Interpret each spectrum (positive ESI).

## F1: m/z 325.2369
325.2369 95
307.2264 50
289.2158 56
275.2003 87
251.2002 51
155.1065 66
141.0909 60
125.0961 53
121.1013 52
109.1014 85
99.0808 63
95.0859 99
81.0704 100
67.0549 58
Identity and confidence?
Ion formula C19H33O4+; adduct and structure open. Estimated probability 1.00. tR 476 s.
Peak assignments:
67.0549 C5H7+
81.0704 C6H9+
95.0859 C7H11+
99.0808 C6H11O+
109.1014 C8H13+
121.1013 C9H13+
125.0961 C8H13O+
141.0909 C8H13O2+ loss of C11H20O2
155.1065 C9H15O2+ loss of C10H18O2
251.2002 C16H27O2+ loss of C3H6O2
275.2003 C18H27O2+ loss of CH6O2
289.2158 C19H29O2+ loss of 2 H2O
307.2264 C19H31O3+ loss of H2O
325.2369 C19H33O4+ precursor

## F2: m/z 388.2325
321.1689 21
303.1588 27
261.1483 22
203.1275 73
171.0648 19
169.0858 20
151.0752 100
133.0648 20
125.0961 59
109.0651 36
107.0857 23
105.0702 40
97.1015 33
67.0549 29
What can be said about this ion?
Likely formula C19H30O7 ([M+NH4]+, ion C19H34NO7+). Estimated probability 0.81. tR 471 s.
Peak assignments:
67.0549 C5H7+
97.1015 C7H13+
105.0702 C8H9+
107.0857 C8H11+
109.0651 C7H9O+
125.0961 C8H13O+
133.0648 C9H9O+
151.0752 C9H11O2+
169.0858 C9H13O3+
171.0648 C8H11O4+
203.1275 C10H19O4+ loss of C9H15NO3
261.1483 C16H21O3+ loss of C3H13NO4
303.1588 C18H23O4+ loss of CH11NO3

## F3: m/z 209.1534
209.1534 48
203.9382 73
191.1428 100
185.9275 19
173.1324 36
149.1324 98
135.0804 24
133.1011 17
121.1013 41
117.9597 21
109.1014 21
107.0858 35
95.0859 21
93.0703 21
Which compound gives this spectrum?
Ion formula C13H21O2+; adduct and structure open. Estimated probability 1.00. tR 477 s.
Structure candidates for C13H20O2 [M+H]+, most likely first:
0.11 CC(=O)C=CC12OC1(C)CCCC2(C)C
0.03 3,3,5-trimethyl-4-[(E)-3-oxobut-1-enyl]cyclohexan-1-one, CC(=O)C=CC1C(C)CC(=O)CC1(C)C
0.86 none of these
Peak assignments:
93.0703 C7H9+ loss of C6H12O2
95.0859 C7H11+ loss of C6H10O2
107.0858 C8H11+ loss of C5H10O2
109.1014 C8H13+ loss of C5H8O2
121.1013 C9H13+ loss of C4H8O2
133.1011 C10H13+ loss of C3H8O2
135.0804 C9H11O+ loss of C4H10O
149.1324 C11H17+ loss of C2H4O2
173.1324 C13H17+ loss of 2 H2O
191.1428 C13H19O+ loss of H2O
209.1534 C13H21O2+ precursor

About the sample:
Source given for the study: environmental samples
Method: laboratory 9
Extract: PPL solid-phase extraction
Material: algae extract
Data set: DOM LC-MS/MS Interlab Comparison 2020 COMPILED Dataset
